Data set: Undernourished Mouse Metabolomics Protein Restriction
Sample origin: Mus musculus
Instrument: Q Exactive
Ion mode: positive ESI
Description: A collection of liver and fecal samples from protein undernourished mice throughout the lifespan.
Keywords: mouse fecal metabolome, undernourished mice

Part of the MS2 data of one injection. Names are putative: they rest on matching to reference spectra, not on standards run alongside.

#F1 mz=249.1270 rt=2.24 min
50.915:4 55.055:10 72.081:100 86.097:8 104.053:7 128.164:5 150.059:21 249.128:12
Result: [M+H]+ of C10H20N2O3S; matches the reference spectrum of CSCCC(NC(=O)C(N)C(C)C)C(=O)O.

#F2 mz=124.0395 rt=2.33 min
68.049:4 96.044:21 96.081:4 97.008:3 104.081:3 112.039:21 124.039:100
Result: Composition C6H6NO2+; not identified further. Estimated probability 0.98.
Possible structures for C6H5NO2 [M+H]+ (probability): 5-hydroxypyridine-2-carbaldehyde, O=Cc1ccc(O)cn1: 10%; 3-hydroxypyridine-2-carbaldehyde, O=Cc1ncccc1O: 4%; 4-oxo-1H-pyridine-2-carbaldehyde, O=Cc1cc(=O)cc[nH]1: 4%; [1,3]dioxolo[4,5-b]pyridine, c1cnc2c(c1)OCO2: 4%; not listed: 78%

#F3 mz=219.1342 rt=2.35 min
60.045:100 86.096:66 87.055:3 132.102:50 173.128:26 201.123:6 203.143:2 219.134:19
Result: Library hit: Serylleucine; C9H18N2O4; [M+H]+; CC(C)CC(NC(=O)C(N)CO)C(=O)O. Isomers are not excluded.

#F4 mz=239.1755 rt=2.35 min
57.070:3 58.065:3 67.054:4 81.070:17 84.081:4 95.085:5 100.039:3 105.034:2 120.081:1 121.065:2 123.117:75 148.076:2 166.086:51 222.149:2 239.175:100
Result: Likely formula C13H22N2O2 ([M+H]+, ion C13H23N2O2+). Estimated probability 0.99.
Possible structures for C13H22N2O2 [M+H]+ (probability): 1-(2,2,6,6-tetramethylpiperidin-4-yl)pyrrolidine-2,5-dione, CC1(C)CC(N2C(=O)CCC2=O)CC(C)(C)N1: 49%; 1-(2,2,6,6-tetramethylpiperidin-4-yl)pyrrolidine-2,4-dione, CC1(C)CC(N2CC(=O)CC2=O)CC(C)(C)N1: 12%; 3-(2,2,6,6-tetramethylpiperidin-4-yl)pyrrolidine-2,5-dione, CC1(C)CC(C2CC(=O)NC2=O)CC(C)(C)N1: 4%; not listed: 35%

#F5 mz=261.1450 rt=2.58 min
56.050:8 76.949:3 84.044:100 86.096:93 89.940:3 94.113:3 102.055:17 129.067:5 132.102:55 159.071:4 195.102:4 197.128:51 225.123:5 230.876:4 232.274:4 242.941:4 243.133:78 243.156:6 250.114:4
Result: Likely formula C11H20N2O5 ([M+H]+, ion C11H21N2O5+). Class: Carboxylic acids and derivatives. Estimated probability 0.98.
Possible structures for C11H20N2O5 [M+H]+ (probability): glutamylisoleucine, CCC(C)C(NC(=O)C(N)CCC(=O)O)C(=O)O: 43%; Glu-Leu, CC(C)CC(NC(=O)C(N)CCC(=O)O)C(=O)O: 3%; gamma-Glu-Ile, CCC(C)C(NC(=O)CCC(N)C(=O)O)C(=O)O: 3%; not listed: 51%

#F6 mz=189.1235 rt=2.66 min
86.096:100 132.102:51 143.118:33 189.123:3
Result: Likely formula C8H16N2O3 ([M+H]+, ion C8H17N2O3+). Class: Carboxylic acids and derivatives. Estimated probability 0.98.
Possible structures for C8H16N2O3 [M+H]+ (probability): Gly-Ile, CCC(C)C(NC(=O)CN)C(=O)O: 16%; Gly-Leu, CC(C)CC(NC(=O)CN)C(=O)O: 12%; not listed: 72%

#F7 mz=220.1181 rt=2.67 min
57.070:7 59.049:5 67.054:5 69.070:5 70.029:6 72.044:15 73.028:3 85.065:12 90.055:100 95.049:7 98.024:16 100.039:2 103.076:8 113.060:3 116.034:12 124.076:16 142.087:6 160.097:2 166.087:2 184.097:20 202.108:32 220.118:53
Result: Neutral formula C9H17NO5 ([M+H]+); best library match pantothenic acid, SMILES CC(C)(CO)C(O)C(=O)NCCC(=O)O. Isomers are not excluded.

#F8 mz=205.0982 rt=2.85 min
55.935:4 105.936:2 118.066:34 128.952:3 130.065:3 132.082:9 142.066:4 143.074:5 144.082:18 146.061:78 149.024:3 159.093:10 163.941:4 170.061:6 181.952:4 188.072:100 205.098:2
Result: Putatively Tryptophan (C11H12N2O2, [M+H]+): NC(Cc1c[nH]c2ccccc12)C(=O)O. Compound class: Organoheterocyclic compounds > Indoles and derivatives.

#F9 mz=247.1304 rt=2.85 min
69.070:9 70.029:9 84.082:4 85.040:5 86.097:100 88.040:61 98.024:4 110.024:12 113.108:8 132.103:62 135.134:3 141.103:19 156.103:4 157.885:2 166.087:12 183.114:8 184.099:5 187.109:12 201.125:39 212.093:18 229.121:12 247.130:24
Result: Putatively aspartylleucine (C10H18N2O5, [M+H]+): NC(CC(=O)O)C(=O)NC(CC(C)C)C(=O)O Isomers are not excluded. Belongs to Organic acids and derivatives > Carboxylic acids and derivatives.

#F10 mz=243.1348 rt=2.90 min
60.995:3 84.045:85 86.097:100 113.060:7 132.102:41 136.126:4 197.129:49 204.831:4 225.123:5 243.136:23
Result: Composition C11H19N2O4+; not identified further. Class: Carboxylic acids and derivatives. Estimated probability 1.00.

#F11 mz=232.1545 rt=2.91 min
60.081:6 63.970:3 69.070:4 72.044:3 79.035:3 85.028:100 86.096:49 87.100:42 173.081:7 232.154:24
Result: Lipid: CAR 4:0 (C11H21NO4, [M+H]+).

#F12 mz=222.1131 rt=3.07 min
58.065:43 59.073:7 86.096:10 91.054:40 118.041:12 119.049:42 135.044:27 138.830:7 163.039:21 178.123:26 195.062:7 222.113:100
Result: Composition C12H16NO3+; not identified further. Estimated probability 1.00.

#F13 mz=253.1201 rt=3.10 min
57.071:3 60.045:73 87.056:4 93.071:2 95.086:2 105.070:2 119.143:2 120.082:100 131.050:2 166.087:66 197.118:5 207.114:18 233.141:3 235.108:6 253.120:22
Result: [M+H]+ of C12H16N2O4. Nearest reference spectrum Ser-phe, C(Cc1ccccc1)(NC(=O)C(N)CO)C(=O)O; the fit is partial, so an isomer is as likely.

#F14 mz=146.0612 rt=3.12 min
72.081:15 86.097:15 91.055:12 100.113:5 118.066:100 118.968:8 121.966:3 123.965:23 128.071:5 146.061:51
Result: Composition C9H8NO+; not identified further. Possibly formed in the source. Estimated probability 1.00.

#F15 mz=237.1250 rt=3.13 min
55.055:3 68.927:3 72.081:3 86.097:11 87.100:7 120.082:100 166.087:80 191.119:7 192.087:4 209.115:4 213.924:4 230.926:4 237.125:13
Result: Likely formula C12H16N2O3 ([M+H]+, ion C12H17N2O3+). Estimated probability 0.98.
Possible structures for C12H16N2O3 [M+H]+ (probability): Ala-phe, CC(N)C(=O)NC(Cc1ccccc1)C(=O)O: 30%; not listed: 70%

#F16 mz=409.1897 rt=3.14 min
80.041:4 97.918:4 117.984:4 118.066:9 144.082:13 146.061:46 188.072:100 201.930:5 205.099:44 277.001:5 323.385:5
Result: Composition C22H25N4O4+; not identified further. Class: Indoles and derivatives. Estimated probability 0.99.
Possible structures for C11H12N2O2 [2M+H]+ (probability): Tryptophan, NC(Cc1c[nH]c2ccccc12)C(=O)O: 30%; not listed: 70%

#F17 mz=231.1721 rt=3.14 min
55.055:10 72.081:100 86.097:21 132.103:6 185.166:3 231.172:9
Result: Likely formula C11H22N2O3 ([M+H]+, ion C11H23N2O3+). Class: Carboxylic acids and derivatives. Estimated probability 1.00.
Possible structures for C11H22N2O3 [M+H]+ (probability): Valylleucine, CC(C)CC(NC(=O)C(N)C(C)C)C(=O)O: 8%; ValylIsoleucine, CCC(C)C(NC(=O)C(N)C(C)C)C(=O)O: 5%; not listed: 87%

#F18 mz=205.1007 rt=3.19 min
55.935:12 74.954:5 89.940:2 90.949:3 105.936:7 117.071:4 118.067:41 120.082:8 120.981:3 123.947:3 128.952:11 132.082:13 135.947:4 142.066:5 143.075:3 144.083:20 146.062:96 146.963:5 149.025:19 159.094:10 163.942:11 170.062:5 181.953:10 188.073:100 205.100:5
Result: Not annotated.

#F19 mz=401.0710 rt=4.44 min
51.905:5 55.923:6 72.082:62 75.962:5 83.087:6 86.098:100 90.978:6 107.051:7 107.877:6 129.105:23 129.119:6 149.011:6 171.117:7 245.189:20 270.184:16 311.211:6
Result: Unknown.

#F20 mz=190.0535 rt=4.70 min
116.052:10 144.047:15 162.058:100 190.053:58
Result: Likely formula C7H11NO3S ([M+H]+, ion C7H12NO3S+). Class: Carboxylic acids and derivatives. Estimated probability 0.97.
Possible structures for C7H11NO3S [M+H]+ (probability): CC(NC1CCSC1=O)C(=O)O: 11%; CC1(C)SCC(C(=O)O)N1C=O: 10%; 3-[formyl(methyl)amino]thiolane-3-carboxylic acid, CN(C=O)C1(C(=O)O)CCSC1: 5%; 3-formyl-5,5-dimethyl-1,3-thiazolidine-4-carboxylic acid, CC1(C)SCN(C=O)C1C(=O)O: 4%; 6,6-dimethyl-5-oxothiomorpholine-3-carboxylic acid, CC1(C)SCC(C(=O)O)NC1=O: 4%; not listed: 66%

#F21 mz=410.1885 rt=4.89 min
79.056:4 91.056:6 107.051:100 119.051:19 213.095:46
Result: Not annotated.

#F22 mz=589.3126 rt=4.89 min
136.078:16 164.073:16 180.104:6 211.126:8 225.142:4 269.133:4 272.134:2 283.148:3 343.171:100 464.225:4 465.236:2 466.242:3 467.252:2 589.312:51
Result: No confident match or formula.
